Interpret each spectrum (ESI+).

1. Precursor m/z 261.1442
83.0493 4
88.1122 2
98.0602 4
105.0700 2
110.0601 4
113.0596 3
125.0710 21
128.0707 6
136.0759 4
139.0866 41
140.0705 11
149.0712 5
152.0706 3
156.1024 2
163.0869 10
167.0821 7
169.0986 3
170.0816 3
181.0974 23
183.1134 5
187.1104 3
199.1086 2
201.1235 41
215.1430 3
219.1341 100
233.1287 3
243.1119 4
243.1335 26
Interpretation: Ion formula C11H21N2O5+; adduct and structure open. RT 78 s.
Assigned peaks: m/z 243.1335 C11H19N2O4+ (H2O lost); m/z 219.1341 C9H19N2O4+ (C2H2O lost); m/z 201.1235 C9H17N2O3+ (C2H4O2 lost); m/z 183.1134 C9H15N2O2+ (C2H6O3 lost); m/z 181.0974 C9H13N2O2+ (C2H8O3 lost); m/z 167.0821 C8H11N2O2+ (C3H10O3 lost); m/z 163.0869 C9H11N2O+ (C2H10O4 lost); m/z 149.0712 C8H9N2O+; m/z 140.0705 C7H10NO2+; m/z 139.0866 C7H11N2O+; m/z 128.0707 C6H10NO2+; m/z 125.0710 C6H9N2O+

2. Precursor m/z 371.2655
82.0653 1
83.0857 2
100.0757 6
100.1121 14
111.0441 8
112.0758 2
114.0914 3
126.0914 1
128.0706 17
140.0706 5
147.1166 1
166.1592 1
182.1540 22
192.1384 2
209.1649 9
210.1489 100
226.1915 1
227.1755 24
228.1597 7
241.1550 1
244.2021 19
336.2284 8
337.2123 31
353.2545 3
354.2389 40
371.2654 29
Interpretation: Ion formula C18H35N4O4+; adduct and structure open. RT 78 s.
Assigned peaks: m/z 371.2654 C18H35N4O4+ (precursor); m/z 354.2389 C18H32N3O4+ (NH3 lost); m/z 336.2284 C18H30N3O3+ (H2O + NH3 lost); m/z 244.2021 C12H26N3O2+; m/z 228.1597 C12H22NO3+; m/z 227.1755 C12H23N2O2+; m/z 210.1489 C12H20NO2+; m/z 209.1649 C12H21N2O+; m/z 182.1540 C11H20NO+; m/z 140.0706 C7H10NO2+; m/z 128.0706 C6H10NO2+; m/z 111.0441 C6H7O2+; m/z 100.1121 C6H14N+; m/z 100.0757 C5H10NO+

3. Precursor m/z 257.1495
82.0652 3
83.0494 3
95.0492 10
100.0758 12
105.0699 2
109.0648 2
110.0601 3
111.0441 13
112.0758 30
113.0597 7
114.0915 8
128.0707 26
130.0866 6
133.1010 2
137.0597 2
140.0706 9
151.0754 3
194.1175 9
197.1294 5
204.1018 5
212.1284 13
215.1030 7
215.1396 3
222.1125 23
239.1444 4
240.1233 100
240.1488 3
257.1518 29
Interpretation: Ion formula C12H21N2O4+; adduct and structure open. RT 82 s.
Assigned peaks: m/z 257.1518 C12H21N2O4+ (precursor); m/z 240.1233 C12H18NO4+ (NH3 lost); m/z 222.1125 C12H16NO3+ (H2O + NH3 lost); m/z 215.1030 C9H15N2O4+ (C3H6 lost); m/z 212.1284 C11H18NO3+ (CH3NO lost); m/z 204.1018 C12H14NO2+ (2 H2O + NH3 lost); m/z 197.1294 C10H17N2O2+ (C2H4O2 lost); m/z 194.1175 C11H16NO2+ (CH5NO2 lost); m/z 140.0706 C7H10NO2+; m/z 130.0866 C6H12NO2+; m/z 128.0707 C6H10NO2+; m/z 114.0915 C6H12NO+; m/z 113.0597 C6H9O2+; m/z 112.0758 C6H10NO+; m/z 111.0441 C6H7O2+; m/z 100.0758 C5H10NO+; m/z 95.0492 C6H7O+

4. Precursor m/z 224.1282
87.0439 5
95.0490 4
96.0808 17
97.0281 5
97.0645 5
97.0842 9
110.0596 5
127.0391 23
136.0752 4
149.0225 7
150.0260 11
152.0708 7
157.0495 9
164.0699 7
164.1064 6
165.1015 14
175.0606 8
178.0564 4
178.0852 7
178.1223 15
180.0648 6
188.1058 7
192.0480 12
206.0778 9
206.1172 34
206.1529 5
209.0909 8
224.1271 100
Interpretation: Ion formula C12H18NO3+; adduct and structure open. RT 85 s.
Assigned peaks: m/z 224.1271 C12H18NO3+ (precursor); m/z 206.1172 C12H16NO2+ (H2O lost); m/z 180.0648 C9H10NO3+ (C3H8 lost); m/z 178.1223 C11H16NO+ (CH2O2 lost); m/z 164.1064 C10H14NO+ (C2H4O2 lost); m/z 164.0699 C9H10NO2+ (C3H8O lost); m/z 152.0708 C8H10NO2+ (C4H8O lost); m/z 136.0752 C8H10NO+ (C4H8O2 lost); m/z 127.0391 C6H7O3+ (C6H11N lost); m/z 110.0596 C6H8NO+; m/z 97.0645 C6H9O+; m/z 97.0281 C5H5O2+; m/z 96.0808 C6H10N+; m/z 95.0490 C6H7O+; m/z 87.0439 C4H7O2+

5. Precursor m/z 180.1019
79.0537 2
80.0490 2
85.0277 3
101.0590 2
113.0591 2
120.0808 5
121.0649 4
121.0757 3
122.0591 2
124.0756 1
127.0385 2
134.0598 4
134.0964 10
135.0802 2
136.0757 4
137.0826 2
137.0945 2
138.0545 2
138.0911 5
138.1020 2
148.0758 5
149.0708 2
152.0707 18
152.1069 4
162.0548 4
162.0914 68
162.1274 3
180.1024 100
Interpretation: Likely formula C10H13NO2 ([M+H]+, ion C10H14NO2+). RT 87 s.
Assigned peaks: m/z 180.1024 C10H14NO2+ (precursor); m/z 162.0914 C10H12NO+ (H2O lost); m/z 152.1069 C9H14NO+ (CO lost); m/z 152.0707 C8H10NO2+ (C2H4 lost); m/z 148.0758 C9H10NO+ (CH4O lost); m/z 138.0911 C8H12NO+ (C2H2O lost); m/z 136.0757 C8H10NO+ (C2H4O lost); m/z 134.0964 C9H12N+ (CH2O2 lost); m/z 134.0598 C8H8NO+ (C2H6O lost); m/z 121.0649 C8H9O+ (C2H5NO lost); m/z 120.0808 C8H10N+ (C2H4O2 lost)

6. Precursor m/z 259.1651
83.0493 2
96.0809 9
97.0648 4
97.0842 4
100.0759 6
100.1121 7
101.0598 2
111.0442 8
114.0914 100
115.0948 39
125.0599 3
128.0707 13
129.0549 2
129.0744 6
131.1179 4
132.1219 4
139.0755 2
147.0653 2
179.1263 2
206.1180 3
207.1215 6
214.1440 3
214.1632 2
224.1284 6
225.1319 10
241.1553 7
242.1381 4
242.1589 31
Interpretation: Likely formula C12H22N2O4 ([M+H]+, ion C12H23N2O4+). RT 87 s.
Assigned peaks: m/z 242.1381 C12H20NO4+ (NH3 lost); m/z 241.1553 C12H21N2O3+ (H2O lost); m/z 224.1284 C12H18NO3+ (H2O + NH3 lost); m/z 131.1179 C6H15N2O+; m/z 128.0707 C6H10NO2+; m/z 114.0914 C6H12NO+; m/z 111.0442 C6H7O2+; m/z 100.1121 C6H14N+; m/z 100.0759 C5H10NO+; m/z 96.0809 C6H10N+

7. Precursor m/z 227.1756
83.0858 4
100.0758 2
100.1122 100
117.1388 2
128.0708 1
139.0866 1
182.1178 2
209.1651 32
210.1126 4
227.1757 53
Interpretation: Ion formula C12H23N2O2+; adduct and structure open. RT 90 s.
Assigned peaks: m/z 227.1757 C12H23N2O2+ (precursor); m/z 209.1651 C12H21N2O+ (H2O lost); m/z 100.1122 C6H14N+; m/z 83.0858 C6H11+

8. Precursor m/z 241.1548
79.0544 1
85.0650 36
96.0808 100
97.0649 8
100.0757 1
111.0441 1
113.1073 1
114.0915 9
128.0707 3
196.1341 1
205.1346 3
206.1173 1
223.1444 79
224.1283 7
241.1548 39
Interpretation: Ion formula C12H21N2O3+; adduct and structure open. RT 92 s.
Assigned peaks: m/z 241.1548 C12H21N2O3+ (precursor); m/z 224.1283 C12H18NO3+ (NH3 lost); m/z 223.1444 C12H19N2O2+ (H2O lost); m/z 114.0915 C6H12NO+; m/z 97.0649 C6H9O+; m/z 96.0808 C6H10N+; m/z 85.0650 C5H9O+

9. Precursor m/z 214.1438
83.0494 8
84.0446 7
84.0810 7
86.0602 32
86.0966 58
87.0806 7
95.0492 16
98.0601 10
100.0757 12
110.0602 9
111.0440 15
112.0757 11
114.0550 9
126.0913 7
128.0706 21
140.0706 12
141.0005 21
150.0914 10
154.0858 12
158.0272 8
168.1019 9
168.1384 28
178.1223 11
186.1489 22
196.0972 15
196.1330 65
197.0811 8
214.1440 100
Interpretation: Ion formula C11H20NO3+; adduct and structure open. RT 96 s.
Assigned peaks: m/z 214.1440 C11H20NO3+ (precursor); m/z 196.1330 C11H18NO2+ (H2O lost); m/z 186.1489 C10H20NO2+ (CO lost); m/z 178.1223 C11H16NO+ (2 H2O lost); m/z 168.1384 C10H18NO+ (CH2O2 lost); m/z 168.1019 C9H14NO2+ (C2H6O lost); m/z 154.0858 C8H12NO2+ (C3H8O lost); m/z 150.0914 C9H12NO+ (C2H8O2 lost); m/z 140.0706 C7H10NO2+ (C4H10O lost); m/z 128.0706 C6H10NO2+ (C5H10O lost); m/z 126.0913 C7H12NO+ (C4H8O2 lost); m/z 114.0550 C5H8NO2+; m/z 112.0757 C6H10NO+; m/z 111.0440 C6H7O2+; m/z 110.0602 C6H8NO+; m/z 100.0757 C5H10NO+; m/z 98.0601 C5H8NO+; m/z 95.0492 C6H7O+; m/z 87.0806 C5H11O+; m/z 86.0966 C5H12N+; m/z 86.0602 C4H8NO+; m/z 84.0810 C5H10N+; m/z 84.0446 C4H6NO+; m/z 83.0494 C5H7O+

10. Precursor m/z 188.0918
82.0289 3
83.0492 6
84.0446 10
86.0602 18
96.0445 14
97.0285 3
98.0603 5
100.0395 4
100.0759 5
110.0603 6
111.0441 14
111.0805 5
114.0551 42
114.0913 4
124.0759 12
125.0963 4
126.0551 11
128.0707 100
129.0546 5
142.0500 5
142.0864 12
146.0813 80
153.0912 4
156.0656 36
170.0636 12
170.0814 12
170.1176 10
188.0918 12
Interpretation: Ion formula C8H14NO4+; adduct and structure open. RT 96 s.
Assigned peaks: m/z 188.0918 C8H14NO4+ (precursor); m/z 170.0814 C8H12NO3+ (H2O lost); m/z 156.0656 C7H10NO3+ (CH4O lost); m/z 146.0813 C6H12NO3+ (C2H2O lost); m/z 142.0864 C7H12NO2+ (CH2O2 lost); m/z 142.0500 C6H8NO3+ (C2H6O lost); m/z 129.0546 C6H9O3+ (C2H5NO lost); m/z 128.0707 C6H10NO2+ (C2H4O2 lost); m/z 126.0551 C6H8NO2+ (C2H6O2 lost); m/z 124.0759 C7H10NO+ (CH2O2 + H2O lost); m/z 114.0551 C5H8NO2+ (C3H6O2 lost); m/z 111.0805 C7H11O+ (CH3NO3 lost); m/z 111.0441 C6H7O2+ (C2H7NO2 lost); m/z 110.0603 C6H8NO+ (C2H6O3 lost); m/z 100.0759 C5H10NO+ (C3H4O3 lost); m/z 98.0603 C5H8NO+ (C3H6O3 lost); m/z 96.0445 C5H6NO+ (C3H8O3 lost); m/z 86.0602 C4H8NO+; m/z 84.0446 C4H6NO+; m/z 83.0492 C5H7O+

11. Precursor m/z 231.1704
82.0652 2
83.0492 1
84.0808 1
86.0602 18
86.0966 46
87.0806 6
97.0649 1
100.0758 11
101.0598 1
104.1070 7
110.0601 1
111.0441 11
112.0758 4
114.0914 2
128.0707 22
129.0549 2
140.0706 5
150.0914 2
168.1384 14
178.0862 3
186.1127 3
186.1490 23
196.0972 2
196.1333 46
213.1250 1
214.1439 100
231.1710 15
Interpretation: Likely formula C11H22N2O3 ([M+H]+, ion C11H23N2O3+). RT 98 s.
Assigned peaks: m/z 231.1710 C11H23N2O3+ (precursor); m/z 214.1439 C11H20NO3+ (NH3 lost); m/z 196.1333 C11H18NO2+ (H2O + NH3 lost); m/z 186.1490 C10H20NO2+ (CH3NO lost); m/z 168.1384 C10H18NO+ (CH5NO2 lost); m/z 128.0707 C6H10NO2+; m/z 111.0441 C6H7O2+; m/z 104.1070 C5H14NO+; m/z 100.0758 C5H10NO+; m/z 87.0806 C5H11O+; m/z 86.0966 C5H12N+; m/z 86.0602 C4H8NO+
Ranked candidates for C11H22N2O3 [M+H]+: NC(=O)CCCCC(=O)NCCCCCO (in silico) 0.14; not listed 0.86

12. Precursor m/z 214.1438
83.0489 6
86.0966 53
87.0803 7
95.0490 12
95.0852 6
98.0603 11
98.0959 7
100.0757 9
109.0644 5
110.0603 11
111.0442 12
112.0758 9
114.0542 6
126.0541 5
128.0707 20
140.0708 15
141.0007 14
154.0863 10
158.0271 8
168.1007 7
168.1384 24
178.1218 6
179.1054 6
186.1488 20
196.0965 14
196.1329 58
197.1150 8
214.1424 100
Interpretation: No annotation. RT 101 s.

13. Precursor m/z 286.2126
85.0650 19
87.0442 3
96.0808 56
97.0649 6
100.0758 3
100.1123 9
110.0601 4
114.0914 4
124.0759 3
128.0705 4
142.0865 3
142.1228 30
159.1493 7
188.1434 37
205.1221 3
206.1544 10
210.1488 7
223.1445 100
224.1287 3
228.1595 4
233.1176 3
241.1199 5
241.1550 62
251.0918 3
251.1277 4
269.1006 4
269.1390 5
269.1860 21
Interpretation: Ion C14H28N3O3+; neutral C14H27N3O3, RDBE 3; structure open. RT 102 s.
Assigned peaks: m/z 269.1860 C14H25N2O3+ (NH3 lost); m/z 241.1550 C12H21N2O3+ (C2H7N lost); m/z 223.1445 C12H19N2O2+ (C2H9NO lost); m/z 210.1488 C12H20NO2+ (C2H8N2O lost); m/z 206.1544 C13H20NO+ (CH8N2O2 lost); m/z 188.1434 C13H18N+ (CH10N2O3 lost); m/z 159.1493 C8H19N2O+; m/z 142.1228 C8H16NO+; m/z 128.0705 C6H10NO2+; m/z 114.0914 C6H12NO+; m/z 110.0601 C6H8NO+; m/z 100.1123 C6H14N+; m/z 97.0649 C6H9O+; m/z 96.0808 C6H10N+; m/z 85.0650 C5H9O+

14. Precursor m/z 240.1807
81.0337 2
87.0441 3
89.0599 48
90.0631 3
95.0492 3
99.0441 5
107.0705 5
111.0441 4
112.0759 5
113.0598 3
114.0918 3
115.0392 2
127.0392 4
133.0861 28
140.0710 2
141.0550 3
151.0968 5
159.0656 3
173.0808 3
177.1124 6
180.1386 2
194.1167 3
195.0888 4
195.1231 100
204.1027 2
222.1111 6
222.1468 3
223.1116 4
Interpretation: Likely formula C10H22O5 ([M+NH4]+, ion C10H26NO5+). RT 110 s.
Assigned peaks: m/z 195.1231 C8H19O5+ (C2H7N lost); m/z 177.1124 C8H17O4+ (C2H9NO lost); m/z 151.0968 C6H15O4+ (C4H11NO lost); m/z 111.0441 C6H7O2+; m/z 107.0705 C4H11O3+; m/z 99.0441 C5H7O2+; m/z 89.0599 C4H9O2+
Ranked candidates for C10H22O5 [M+NH4]+: 3,6,9,12-Tetraoxatetradecan-1-ol, CCOCCOCCOCCOCCO 0.43; not listed 0.57

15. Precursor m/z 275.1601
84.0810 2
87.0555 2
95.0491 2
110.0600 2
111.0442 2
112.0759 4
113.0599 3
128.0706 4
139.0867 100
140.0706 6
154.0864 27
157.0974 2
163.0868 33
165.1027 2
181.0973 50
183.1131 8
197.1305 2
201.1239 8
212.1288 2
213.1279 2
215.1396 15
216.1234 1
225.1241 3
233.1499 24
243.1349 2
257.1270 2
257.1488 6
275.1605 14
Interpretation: Ion formula C12H23N2O5+; adduct and structure open. RT 115 s.
Assigned peaks: m/z 275.1605 C12H23N2O5+ (precursor); m/z 257.1488 C12H21N2O4+ (H2O lost); m/z 233.1499 C10H21N2O4+ (C2H2O lost); m/z 215.1396 C10H19N2O3+ (C2H4O2 lost); m/z 201.1239 C9H17N2O3+ (C3H6O2 lost); m/z 183.1131 C9H15N2O2+ (C3H8O3 lost); m/z 181.0973 C9H13N2O2+ (C3H10O3 lost); m/z 163.0868 C9H11N2O+; m/z 154.0864 C8H12NO2+; m/z 140.0706 C7H10NO2+; m/z 139.0867 C7H11N2O+; m/z 112.0759 C6H10NO+

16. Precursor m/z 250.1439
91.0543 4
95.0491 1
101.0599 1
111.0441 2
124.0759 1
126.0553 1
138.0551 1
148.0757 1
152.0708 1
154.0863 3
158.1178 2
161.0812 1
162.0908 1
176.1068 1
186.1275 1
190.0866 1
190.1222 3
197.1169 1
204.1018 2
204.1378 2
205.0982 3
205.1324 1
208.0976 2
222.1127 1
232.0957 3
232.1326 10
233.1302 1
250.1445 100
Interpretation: Ion formula C14H20NO3+; adduct and structure open. RT 117 s.
Assigned peaks: m/z 250.1445 C14H20NO3+ (precursor); m/z 232.1326 C14H18NO2+ (H2O lost); m/z 222.1127 C12H16NO3+ (C2H4 lost); m/z 208.0976 C11H14NO3+ (C3H6 lost); m/z 204.1378 C13H18NO+ (CH2O2 lost); m/z 204.1018 C12H14NO2+ (C2H6O lost); m/z 197.1169 C11H17O3+ (C3H3N lost); m/z 190.1222 C12H16NO+ (C2H4O2 lost); m/z 190.0866 C11H12NO2+ (C3H8O lost); m/z 186.1275 C13H16N+ (CH2O2 + H2O lost); m/z 176.1068 C11H14NO+ (C3H6O2 lost); m/z 162.0908 C10H12NO+ (C4H8O2 lost); m/z 158.1178 C8H16NO2+ (C6H4O lost); m/z 154.0863 C8H12NO2+ (C6H8O lost); m/z 152.0708 C8H10NO2+ (C6H10O lost); m/z 148.0757 C9H10NO+; m/z 138.0551 C7H8NO2+; m/z 126.0553 C6H8NO2+; m/z 124.0759 C7H10NO+; m/z 111.0441 C6H7O2+; m/z 101.0599 C5H9O2+; m/z 95.0491 C6H7O+; m/z 91.0543 C7H7+

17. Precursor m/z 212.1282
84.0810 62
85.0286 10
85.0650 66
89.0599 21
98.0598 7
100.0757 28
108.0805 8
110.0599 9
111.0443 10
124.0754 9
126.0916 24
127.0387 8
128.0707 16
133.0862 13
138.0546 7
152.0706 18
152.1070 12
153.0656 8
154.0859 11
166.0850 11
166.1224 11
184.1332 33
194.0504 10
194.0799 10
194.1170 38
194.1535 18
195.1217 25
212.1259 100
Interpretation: Unassigned. RT 118 s.

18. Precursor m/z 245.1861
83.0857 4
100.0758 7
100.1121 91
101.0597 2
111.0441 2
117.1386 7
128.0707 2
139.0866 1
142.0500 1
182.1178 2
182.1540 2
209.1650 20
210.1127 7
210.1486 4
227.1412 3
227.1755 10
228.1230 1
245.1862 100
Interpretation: Likely formula C12H24N2O3 ([M+H]+, ion C12H25N2O3+). RT 123 s.
Assigned peaks: m/z 245.1862 C12H25N2O3+ (precursor); m/z 227.1755 C12H23N2O2+ (H2O lost); m/z 210.1486 C12H20NO2+ (H2O + NH3 lost); m/z 209.1650 C12H21N2O+ (2 H2O lost); m/z 117.1386 C6H17N2+; m/z 100.1121 C6H14N+; m/z 100.0758 C5H10NO+; m/z 83.0857 C6H11+
Ranked candidates for C12H24N2O3 [M+H]+: 6-(6-aminohexylamino)-6-oxohexanoic acid, NCCCCCCNC(=O)CCCCC(=O)O (in silico) 0.22; not listed 0.78

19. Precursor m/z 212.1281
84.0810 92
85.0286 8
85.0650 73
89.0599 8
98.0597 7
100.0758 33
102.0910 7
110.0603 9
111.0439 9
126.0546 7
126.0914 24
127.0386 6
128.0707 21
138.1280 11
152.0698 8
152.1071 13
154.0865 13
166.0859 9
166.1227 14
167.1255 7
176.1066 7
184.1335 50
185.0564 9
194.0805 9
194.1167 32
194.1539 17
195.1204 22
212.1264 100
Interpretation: Unassigned. RT 125 s.

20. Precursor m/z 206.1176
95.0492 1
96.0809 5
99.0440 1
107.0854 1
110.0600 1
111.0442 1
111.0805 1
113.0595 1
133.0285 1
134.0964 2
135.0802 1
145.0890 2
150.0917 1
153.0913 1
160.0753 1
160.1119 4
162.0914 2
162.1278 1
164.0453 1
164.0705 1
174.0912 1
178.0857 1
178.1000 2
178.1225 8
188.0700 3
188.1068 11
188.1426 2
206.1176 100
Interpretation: Ion formula C12H16NO2+; adduct and structure open. RT 130 s.
Assigned peaks: m/z 206.1176 C12H16NO2+ (precursor); m/z 188.1068 C12H14NO+ (H2O lost); m/z 178.1225 C11H16NO+ (CO lost); m/z 178.0857 C10H12NO2+ (C2H4 lost); m/z 174.0912 C11H12NO+ (CH4O lost); m/z 164.0705 C9H10NO2+ (C3H6 lost); m/z 162.1278 C11H16N+ (CO2 lost); m/z 162.0914 C10H12NO+ (C2H4O lost); m/z 160.1119 C11H14N+ (CH2O2 lost); m/z 160.0753 C10H10NO+ (C2H6O lost); m/z 153.0913 C9H13O2+ (C3H3N lost); m/z 150.0917 C9H12NO+ (C3H4O lost); m/z 145.0890 C10H11N+•; m/z 135.0802 C9H11O+ (C3H5NO lost); m/z 134.0964 C9H12N+ (C3H4O2 lost); m/z 133.0285 C8H5O2+ (C4H11N lost); m/z 113.0595 C6H9O2+ (C6H7N lost); m/z 111.0805 C7H11O+ (C5H5NO lost); m/z 111.0442 C6H7O2+ (C6H9N lost); m/z 110.0600 C6H8NO+ (C6H8O lost); m/z 107.0854 C8H11+ (C4H5NO2 lost); m/z 99.0440 C5H7O2+; m/z 96.0809 C6H10N+; m/z 95.0492 C6H7O+

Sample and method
Source given for the study: environmental samples
Acquired on: Q Exactive
Preparation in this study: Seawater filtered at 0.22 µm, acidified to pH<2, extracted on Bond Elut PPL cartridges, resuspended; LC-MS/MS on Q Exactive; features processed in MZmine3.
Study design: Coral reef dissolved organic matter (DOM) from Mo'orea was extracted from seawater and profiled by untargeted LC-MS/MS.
Setting: coral reef, Mo'orea
Material: seawater DOM (PPL extract)
Method: Q Exactive LC-MS/MS, PPL extract
Study: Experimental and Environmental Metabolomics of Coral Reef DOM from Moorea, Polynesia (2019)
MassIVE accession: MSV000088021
